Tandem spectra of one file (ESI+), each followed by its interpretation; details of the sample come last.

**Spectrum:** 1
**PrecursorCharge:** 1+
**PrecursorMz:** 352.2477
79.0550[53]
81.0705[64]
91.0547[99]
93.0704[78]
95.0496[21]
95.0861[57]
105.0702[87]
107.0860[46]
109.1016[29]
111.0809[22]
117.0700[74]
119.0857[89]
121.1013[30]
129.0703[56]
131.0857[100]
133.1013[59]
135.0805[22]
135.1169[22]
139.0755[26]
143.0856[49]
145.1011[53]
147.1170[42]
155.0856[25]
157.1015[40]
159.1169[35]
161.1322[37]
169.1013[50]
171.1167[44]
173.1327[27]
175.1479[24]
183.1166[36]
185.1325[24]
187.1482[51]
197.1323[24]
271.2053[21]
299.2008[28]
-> Ion C20H34NO4+, likely [M+NH4]+ of C20H30O4; structure open. Retention time: 9.3 min.
Annotated peaks: m/z 299.2008 C20H27O2+ (2 H2O + NH3 lost); m/z 271.2053 C19H27O+ (CH7NO3 lost); m/z 187.1482 C14H19+; m/z 185.1325 C14H17+; m/z 183.1166 C14H15+; m/z 175.1479 C13H19+; m/z 173.1327 C13H17+; m/z 171.1167 C13H15+; m/z 169.1013 C13H13+; m/z 161.1322 C12H17+; m/z 159.1169 C12H15+; m/z 157.1015 C12H13+; m/z 155.0856 C12H11+; m/z 147.1170 C11H15+; m/z 143.0856 C11H11+; m/z 139.0755 C8H11O2+; m/z 135.1169 C10H15+; m/z 131.0857 C10H11+; m/z 129.0703 C10H9+; m/z 119.0857 C9H11+; m/z 117.0700 C9H9+; m/z 111.0809 C7H11O+; m/z 109.1016 C8H13+; m/z 107.0860 C8H11+; m/z 105.0702 C8H9+; m/z 95.0861 C7H11+; m/z 95.0496 C6H7O+; m/z 93.0704 C7H9+; m/z 91.0547 C7H7+; m/z 81.0705 C6H9+; m/z 79.0550 C6H7+

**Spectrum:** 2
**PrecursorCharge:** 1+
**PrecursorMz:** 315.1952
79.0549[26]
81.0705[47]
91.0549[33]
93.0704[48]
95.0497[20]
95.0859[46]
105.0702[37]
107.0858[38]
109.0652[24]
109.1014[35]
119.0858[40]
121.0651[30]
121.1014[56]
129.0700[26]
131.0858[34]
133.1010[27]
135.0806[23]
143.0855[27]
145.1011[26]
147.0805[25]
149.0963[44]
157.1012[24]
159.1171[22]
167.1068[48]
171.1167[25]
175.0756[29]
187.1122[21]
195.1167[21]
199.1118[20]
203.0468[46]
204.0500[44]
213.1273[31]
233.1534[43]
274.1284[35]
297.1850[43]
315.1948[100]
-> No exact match. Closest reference: 9-hydroxy-1,4a-dimethyl-7-propan-2-yl-2,3,4,9,10,10a-hexahydrophenanthrene-1-carboxylic acid, CC(C)c1ccc2c(c1)C(O)CC1C(C)(C(=O)O)CCCC21C ([M+H]+ 317.2111), shifted by -2.0157 (-H2). Formula C20H26O3, [M+H]+. The formula is firmer than the structure. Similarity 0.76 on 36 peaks. Retention time: 9.8 min.
Annotated peaks: m/z 315.1948 precursor; m/z 213.1273 C15H17O+; m/z 199.1118 C14H15O+; m/z 195.1167 C15H15+; m/z 187.1122 C13H15O+; m/z 171.1167 C13H15+; m/z 159.1171 C12H15+; m/z 157.1012 C12H13+; m/z 149.0963 C10H13O+; m/z 147.0805 C10H11O+; m/z 143.0855 C11H11+; m/z 131.0858 C10H11+; m/z 129.0700 C10H9+; m/z 121.0651 C8H9O+; m/z 119.0858 C9H11+; m/z 109.1014 C8H13+; m/z 107.0858 C8H11+; m/z 105.0702 C8H9+; m/z 95.0859 C7H11+; m/z 95.0497 C6H7O+; m/z 93.0704 C7H9+; m/z 91.0549 C7H7+; m/z 81.0705 C6H9+; m/z 79.0549 C6H7+

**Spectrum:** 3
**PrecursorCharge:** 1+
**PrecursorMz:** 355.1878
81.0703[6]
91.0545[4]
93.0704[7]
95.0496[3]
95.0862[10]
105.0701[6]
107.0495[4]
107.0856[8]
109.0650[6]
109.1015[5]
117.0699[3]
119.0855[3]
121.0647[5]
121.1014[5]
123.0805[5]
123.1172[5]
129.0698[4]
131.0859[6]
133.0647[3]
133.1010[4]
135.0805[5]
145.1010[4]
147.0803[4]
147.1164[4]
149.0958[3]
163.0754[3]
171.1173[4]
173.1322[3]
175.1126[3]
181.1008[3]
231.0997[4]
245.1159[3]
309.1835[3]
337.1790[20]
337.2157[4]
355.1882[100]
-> Ion C20H28NaO4+, likely [M+Na]+ of C20H28O4; structure open. Retention time: 9.0 min.
Annotated peaks: m/z 355.1882 precursor; m/z 337.1790 C20H26NaO3+ (H2O lost); m/z 309.1835 C19H26NaO2+ (CH2O2 lost); m/z 245.1159 C13H18NaO3+; m/z 231.0997 C12H16NaO3+; m/z 181.1008 C14H13+; m/z 175.1126 C12H15O+; m/z 173.1322 C13H17+; m/z 171.1173 C13H15+; m/z 163.0754 C10H11O2+; m/z 149.0958 C10H13O+; m/z 147.1164 C11H15+; m/z 147.0803 C10H11O+; m/z 133.0647 C9H9O+; m/z 131.0859 C10H11+; m/z 129.0698 C10H9+; m/z 123.1172 C9H15+; m/z 121.0647 C8H9O+; m/z 119.0855 C9H11+; m/z 117.0699 C9H9+; m/z 109.1015 C8H13+; m/z 109.0650 C7H9O+; m/z 107.0856 C8H11+; m/z 107.0495 C7H7O+; m/z 105.0701 C8H9+; m/z 95.0862 C7H11+; m/z 95.0496 C6H7O+; m/z 93.0704 C7H9+; m/z 91.0545 C7H7+; m/z 81.0703 C6H9+

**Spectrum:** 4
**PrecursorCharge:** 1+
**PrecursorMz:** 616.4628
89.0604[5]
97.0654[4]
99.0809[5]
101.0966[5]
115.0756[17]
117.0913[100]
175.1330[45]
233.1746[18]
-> [M+NH4]+ of C30H62O11: PPG (10), CC(O)COC(C)COC(C)COC(C)COC(C)COC(C)COC(C)COC(C)COC(C)COC(C)CO, or an isomer much like it. Likely class: Organooxygen compounds. Retention time: 9.1 min.
Possible structures for C30H62O11 [M+NH4]+ (probability): 0.47 PPG (10), CC(O)COC(C)COC(C)COC(C)COC(C)COC(C)COC(C)COC(C)COC(C)COC(C)CO; 0.10 CC(O)COC(C)COC(C)COC(C)COC(C)COCC(C)OCC(C)OCC(C)OCC(C)OCC(C)O; 0.43 not listed
Annotated peaks: m/z 233.1746 C12H25O4+; m/z 175.1330 C9H19O3+; m/z 117.0913 C6H13O2+; m/z 115.0756 C6H11O2+; m/z 101.0966 C6H13O+; m/z 99.0809 C6H11O+; m/z 97.0654 C6H9O+; m/z 89.0604 C4H9O2+

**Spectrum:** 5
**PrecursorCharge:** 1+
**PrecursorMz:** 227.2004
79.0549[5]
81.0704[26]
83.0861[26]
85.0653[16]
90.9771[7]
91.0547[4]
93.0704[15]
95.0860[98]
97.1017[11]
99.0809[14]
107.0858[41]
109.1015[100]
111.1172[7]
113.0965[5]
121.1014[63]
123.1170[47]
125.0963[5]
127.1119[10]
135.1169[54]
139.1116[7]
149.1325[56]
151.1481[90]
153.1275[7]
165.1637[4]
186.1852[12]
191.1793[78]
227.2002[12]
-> The ion is C14H27O2+. Retention time: 9.6 min.
Annotated peaks: m/z 227.2002 precursor; m/z 191.1793 C14H23+ (2 H2O lost); m/z 165.1637 C12H21+ (C2H6O2 lost); m/z 153.1275 C10H17O+ (C4H10O lost); m/z 151.1481 C11H19+ (C3H8O2 lost); m/z 149.1325 C11H17+ (C3H10O2 lost); m/z 139.1116 C9H15O+ (C5H12O lost); m/z 127.1119 C8H15O+; m/z 125.0963 C8H13O+; m/z 123.1170 C9H15+; m/z 113.0965 C7H13O+; m/z 111.1172 C8H15+; m/z 109.1015 C8H13+; m/z 107.0858 C8H11+; m/z 99.0809 C6H11O+; m/z 97.1017 C7H13+; m/z 95.0860 C7H11+; m/z 93.0704 C7H9+; m/z 91.0547 C7H7+; m/z 85.0653 C5H9O+; m/z 83.0861 C6H11+; m/z 81.0704 C6H9+; m/z 79.0549 C6H7+

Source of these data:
Source given for the study: environmental samples
Acquired on: Q Exactive
Method: DDA acquisition, positive mode
Material: seawater dissolved organic matter
Project: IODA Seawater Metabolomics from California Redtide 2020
